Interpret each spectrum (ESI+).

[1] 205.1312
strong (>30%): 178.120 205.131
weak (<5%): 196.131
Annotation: Ion formula C10H18N2NaO+; adduct and structure open. Confidence 0.94. Eluted at 3.4 min.
Assigned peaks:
178.120 C9H17NNaO+ (HCN lost)
205.131 C10H18N2NaO+ precursor

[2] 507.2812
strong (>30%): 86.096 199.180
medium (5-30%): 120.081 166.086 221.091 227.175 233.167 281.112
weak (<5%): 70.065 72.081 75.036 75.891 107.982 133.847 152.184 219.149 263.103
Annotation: Likely formula C25H38N4O7 ([M+H]+, ion C25H39N4O7+). Class: Polypeptides. Confidence 0.96. Eluted at 3.4 min.
Assigned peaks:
70.065 C4H8N+
72.081 C4H10N+
86.096 C5H12N+
120.081 C8H10N+
166.086 C9H12NO2+
199.180 C11H23N2O+
219.149 C13H19N2O+
227.175 C12H23N2O2+
263.103 C13H15N2O4+
281.112 C13H17N2O5+

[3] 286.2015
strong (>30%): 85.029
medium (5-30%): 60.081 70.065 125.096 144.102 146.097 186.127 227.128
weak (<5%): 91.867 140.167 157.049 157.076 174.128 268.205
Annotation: Lipid: CAR 8:1 (C15H27NO4, [M+H]+). The chain is known only by its carbons and double bonds. Eluted at 3.5 min.
Assigned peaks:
60.081 C3H10N+
70.065 C4H8N+
85.029 C4H5O2+
125.096 C8H13O+
144.102 C7H14NO2+
146.097 C10H12N+
186.127 C13H16N+
227.128 C12H19O4+ (C3H9N lost)

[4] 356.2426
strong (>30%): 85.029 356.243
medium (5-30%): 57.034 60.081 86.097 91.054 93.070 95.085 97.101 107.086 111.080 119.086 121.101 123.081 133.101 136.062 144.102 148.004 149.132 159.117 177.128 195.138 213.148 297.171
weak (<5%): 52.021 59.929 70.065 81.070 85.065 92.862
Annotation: acylcarnitine; CAR 12:2;O; C19H33NO5; [M+H]+. Only the carbons, unsaturation and extra oxygens of the chain are known. Eluted at 3.6 min.
Assigned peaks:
57.034 C3H5O+
60.081 C3H10N+
70.065 C4H8N+
81.070 C6H9+
85.029 C4H5O2+
85.065 C5H9O+
86.097 C5H12N+
91.054 C7H7+
93.070 C7H9+
95.085 C7H11+
97.101 C7H13+
107.086 C8H11+
111.080 C7H11O+
119.086 C9H11+
121.101 C9H13+
123.081 C8H11O+
133.101 C10H13+
144.102 C7H14NO2+
149.132 C11H17+
159.117 C12H15+
177.128 C12H17O+
195.138 C12H19O2+
213.148 C12H21O3+
297.171 C16H25O5+ (C3H9N lost)
356.243 C19H34NO5+ precursor

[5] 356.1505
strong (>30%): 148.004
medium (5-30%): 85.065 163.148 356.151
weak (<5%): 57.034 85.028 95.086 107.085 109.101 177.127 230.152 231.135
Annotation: Likely formula C15H27NO5S ([M+Na]+, ion C15H27NNaO5S+). Confidence 0.97. Eluted at 3.7 min.
Assigned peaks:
85.028 C4H5O2+
85.065 C5H9O+
163.148 C12H19+
230.152 C13H21NNaO+
231.135 C13H20NaO2+
356.151 C15H27NNaO5S+ precursor

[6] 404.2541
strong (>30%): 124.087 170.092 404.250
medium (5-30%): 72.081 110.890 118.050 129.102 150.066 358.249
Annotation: Best ion formula, uncertain: C22H34N3O4+. Class: Carboxylic acids and derivatives. Confidence 0.80. Eluted at 3.9 min.
Assigned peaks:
72.081 C4H10N+
118.050 C4H8NO3+
124.087 C6H10N3+
129.102 C6H13N2O+
150.066 C7H8N3O+
170.092 C7H12N3O2+
358.249 C21H32N3O2+ (CH2O2 lost)
404.250 C22H34N3O4+ precursor

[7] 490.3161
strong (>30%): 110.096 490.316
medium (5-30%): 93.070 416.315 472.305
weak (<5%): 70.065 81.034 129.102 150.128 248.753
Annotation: Ion formula C28H44NO6+; adduct and structure open. Confidence 1.00. Eluted at 4.3 min.
Assigned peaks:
93.070 C7H9+
110.096 C7H12N+
416.315 C26H42NO3+ (C2H2O3 lost)
472.305 C28H42NO5+ (H2O lost)
490.316 C28H44NO6+ precursor

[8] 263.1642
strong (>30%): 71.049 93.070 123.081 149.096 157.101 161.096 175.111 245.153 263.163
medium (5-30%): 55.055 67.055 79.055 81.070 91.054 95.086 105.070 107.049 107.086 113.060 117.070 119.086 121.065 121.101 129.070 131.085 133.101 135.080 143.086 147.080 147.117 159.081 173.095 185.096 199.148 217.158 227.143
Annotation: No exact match. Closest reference: artemisinin, CC1CCC2C(C)C(=O)OC3OC4(C)CCC1C32OO4 ([M+H-H2O]+ 265.1434), shifted by -1.9793 (+CH2 -O). Ion formula C16H23O3+. The scaffold is a hypothesis. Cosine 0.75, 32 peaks. Eluted at 4.3 min.
Assigned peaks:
67.055 C5H7+
71.049 C4H7O+
79.055 C6H7+
81.070 C6H9+
91.054 C7H7+
93.070 C7H9+
95.086 C7H11+
105.070 C8H9+
107.086 C8H11+
117.070 C9H9+
119.086 C9H11+
121.065 C8H9O+
121.101 C9H13+
123.081 C8H11O+
131.085 C10H11+
133.101 C10H13+
135.080 C9H11O+
143.086 C11H11+
147.080 C10H11O+
147.117 C11H15+
149.096 C10H13O+
157.101 C12H13+
159.081 C11H11O+
161.096 C11H13O+
175.111 C12H15O+ (C4H8O2 lost)
199.148 C15H19+ (CH2O2 + H2O lost)
217.158 C15H21O+ (CH2O2 lost)
227.143 C16H19O+ (2 H2O lost)
245.153 C16H21O2+ (H2O lost)
263.163 C16H23O3+ precursor

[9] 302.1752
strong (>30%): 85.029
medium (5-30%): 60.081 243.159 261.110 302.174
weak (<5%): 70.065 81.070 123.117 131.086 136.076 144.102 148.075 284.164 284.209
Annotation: Best ion formula, uncertain: C18H24NO3+. Confidence 0.77. Eluted at 4.4 min.
Assigned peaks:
60.081 C3H10N+
85.029 C4H5O2+
123.117 C9H15+
136.076 C8H10NO+
302.174 C18H24NO3+ precursor

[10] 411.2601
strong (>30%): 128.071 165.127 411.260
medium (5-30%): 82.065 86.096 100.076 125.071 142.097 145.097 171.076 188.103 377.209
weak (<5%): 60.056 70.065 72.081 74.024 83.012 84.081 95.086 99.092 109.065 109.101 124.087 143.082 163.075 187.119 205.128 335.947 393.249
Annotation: Likely formula C20H34N4O5 ([M+H]+, ion C20H35N4O5+). Confidence 0.74. Eluted at 4.4 min.
Assigned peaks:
82.065 C5H8N+
84.081 C5H10N+
86.096 C5H12N+
100.076 C5H10NO+
125.071 C6H9N2O+
128.071 C6H10NO2+
142.097 C6H12N3O+
143.082 C6H11N2O2+
145.097 C6H13N2O2+
165.127 C11H17O+
171.076 C7H11N2O3+
188.103 C7H14N3O3+
393.249 C20H33N4O4+ (H2O lost)
411.260 C20H35N4O5+ precursor

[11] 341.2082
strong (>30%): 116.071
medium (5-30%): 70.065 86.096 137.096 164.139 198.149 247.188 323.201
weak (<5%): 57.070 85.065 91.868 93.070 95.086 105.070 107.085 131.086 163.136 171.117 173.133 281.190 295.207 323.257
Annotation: Likely formula C17H28N2O5 ([M+H]+, ion C17H29N2O5+). Class: Carboxylic acids and derivatives. Confidence 0.96. Eluted at 4.7 min.
Assigned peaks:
57.070 C4H9+
70.065 C4H8N+
86.096 C5H12N+
116.071 C5H10NO2+
137.096 C9H13O+
198.149 C11H20NO2+
Chance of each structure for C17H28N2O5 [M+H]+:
CCC(C)C(=O)C(=O)NC(C(=O)N1CCCC1C(=O)O)C(C)CC (in silico): 0.08
CCC(C)C(NC(=O)C(=O)CC(C)C)C(=O)N1CCCC1C(=O)O (in silico): 0.03
other: 0.89

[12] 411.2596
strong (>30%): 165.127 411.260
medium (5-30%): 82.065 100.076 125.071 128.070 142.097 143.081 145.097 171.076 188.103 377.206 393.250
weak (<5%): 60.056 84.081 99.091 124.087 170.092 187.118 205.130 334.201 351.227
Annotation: Likely formula C20H34N4O5 ([M+H]+, ion C20H35N4O5+). Confidence 0.74. Eluted at 4.8 min.
Assigned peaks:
82.065 C5H8N+
100.076 C5H10NO+
125.071 C6H9N2O+
128.070 C6H10NO2+
142.097 C6H12N3O+
143.081 C6H11N2O2+
145.097 C6H13N2O2+
165.127 C11H17O+
171.076 C7H11N2O3+
188.103 C7H14N3O3+
334.201 C19H28NO4+ (CH7N3O lost)
393.250 C20H33N4O4+ (H2O lost)
411.260 C20H35N4O5+ precursor

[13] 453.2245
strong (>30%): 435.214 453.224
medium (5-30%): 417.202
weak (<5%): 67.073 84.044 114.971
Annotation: Ion formula C25H34NaO6+; adduct and structure open. This ion alone may not settle the call. Confidence 0.94. Eluted at 4.9 min.
Assigned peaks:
435.214 C25H32NaO5+ (H2O lost)
453.224 C25H34NaO6+ precursor

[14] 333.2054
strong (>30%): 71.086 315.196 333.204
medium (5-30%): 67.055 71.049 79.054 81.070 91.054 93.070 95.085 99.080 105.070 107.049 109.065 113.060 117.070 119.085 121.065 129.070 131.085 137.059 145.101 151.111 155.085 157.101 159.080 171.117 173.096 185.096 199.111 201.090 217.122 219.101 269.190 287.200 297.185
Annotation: Level 3: related to the [M+H-2H2O]+ ion of Prostaglandin E2, CCCCCC(O)C=CC1C(O)CC(=O)C1CC=CCCCC(=O)O, with +O (+15.9949 Da). Ion formula C20H29O4+. The scaffold is a hypothesis. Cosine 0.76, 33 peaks. Eluted at 5.1 min.
Assigned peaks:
67.055 C5H7+
71.049 C4H7O+
71.086 C5H11+
79.054 C6H7+
81.070 C6H9+
91.054 C7H7+
93.070 C7H9+
95.085 C7H11+
105.070 C8H9+
107.049 C7H7O+
109.065 C7H9O+
117.070 C9H9+
119.085 C9H11+
121.065 C8H9O+
129.070 C10H9+
131.085 C10H11+
137.059 C8H9O2+
145.101 C11H13+
155.085 C12H11+
157.101 C12H13+
159.080 C11H11O+
173.096 C12H13O+
185.096 C13H13O+
199.111 C14H15O+
201.090 C13H13O2+
217.122 C14H17O2+
269.190 C19H25O+ (CH2O2 + H2O lost)
287.200 C19H27O2+ (CH2O2 lost)
297.185 C20H25O2+ (2 H2O lost)
315.196 C20H27O3+ (H2O lost)
333.204 C20H29O4+ precursor

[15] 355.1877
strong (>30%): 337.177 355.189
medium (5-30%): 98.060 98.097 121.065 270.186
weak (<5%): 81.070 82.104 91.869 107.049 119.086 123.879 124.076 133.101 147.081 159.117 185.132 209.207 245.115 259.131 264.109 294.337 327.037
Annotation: Likely formula C20H28O4 ([M+Na]+, ion C20H28NaO4+). Confidence 0.91. Eluted at 5.1 min.
Assigned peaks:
119.086 C9H11+
121.065 C8H9O+
159.117 C12H15+
185.132 C14H17+
245.115 C13H18NaO3+
337.177 C20H26NaO3+ (H2O lost)
355.189 C20H28NaO4+ precursor

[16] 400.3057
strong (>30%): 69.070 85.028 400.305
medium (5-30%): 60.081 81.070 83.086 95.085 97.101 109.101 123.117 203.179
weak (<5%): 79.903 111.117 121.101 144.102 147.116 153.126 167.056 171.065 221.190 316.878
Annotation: Lipid: CAR 15:1;O (C22H41NO5, [M+H]+). Eluted at 5.1 min.
Assigned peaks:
60.081 C3H10N+
69.070 C5H9+
81.070 C6H9+
83.086 C6H11+
85.028 C4H5O2+
95.085 C7H11+
97.101 C7H13+
109.101 C8H13+
111.117 C8H15+
121.101 C9H13+
123.117 C9H15+
144.102 C7H14NO2+
147.116 C11H15+
153.126 C10H17O+
171.065 C8H11O4+
203.179 C15H23+
221.190 C15H25O+
400.305 C22H42NO5+ precursor

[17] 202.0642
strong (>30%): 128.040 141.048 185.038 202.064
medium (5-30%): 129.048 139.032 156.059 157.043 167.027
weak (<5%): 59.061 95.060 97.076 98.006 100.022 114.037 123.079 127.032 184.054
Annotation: Ion formula C7H12N3O2S+; adduct and structure open. Confidence 1.00. Eluted at 5.2 min.
Assigned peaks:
100.022 C4H6NS+
114.037 C5H8NS+ (C2H4N2O2 lost)
127.032 C5H7N2S+ (C2H5NO2 lost)
129.048 C5H9N2S+ (C2H3NO2 lost)
139.032 C6H7N2S+ (CH5NO2 lost)
141.048 C6H9N2S+ (CH3NO2 lost)
156.059 C6H10N3S+ (CH2O2 lost)
157.043 C6H9N2OS+ (CH3NO lost)
167.027 C7H7N2OS+ (H2O + NH3 lost)
185.038 C7H9N2O2S+ (NH3 lost)
202.064 C7H12N3O2S+ precursor

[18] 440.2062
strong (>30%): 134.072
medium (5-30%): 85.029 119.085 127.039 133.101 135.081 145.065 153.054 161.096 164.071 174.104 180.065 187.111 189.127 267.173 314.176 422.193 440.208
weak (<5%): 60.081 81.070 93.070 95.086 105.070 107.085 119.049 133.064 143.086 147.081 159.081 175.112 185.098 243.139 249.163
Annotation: Best ion formula, uncertain: C25H30NO6+. Confidence 0.65. Eluted at 5.3 min.
Assigned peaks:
85.029 C4H5O2+
95.086 C7H11+
119.049 C8H7O+
119.085 C9H11+
127.039 C6H7O3+
133.064 C9H9O+
133.101 C10H13+
134.072 C9H10O+•
135.081 C9H11O+
145.065 C10H9O+
153.054 C8H9O3+
161.096 C11H13O+
164.071 C9H10NO2+
180.065 C9H10NO3+
187.111 C13H15O+
189.127 C13H17O+
267.173 C19H23O+
314.176 C19H24NO3+
440.208 C25H30NO6+ precursor

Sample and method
Source given for the study: environmental samples
MS platform: Q Exactive
Study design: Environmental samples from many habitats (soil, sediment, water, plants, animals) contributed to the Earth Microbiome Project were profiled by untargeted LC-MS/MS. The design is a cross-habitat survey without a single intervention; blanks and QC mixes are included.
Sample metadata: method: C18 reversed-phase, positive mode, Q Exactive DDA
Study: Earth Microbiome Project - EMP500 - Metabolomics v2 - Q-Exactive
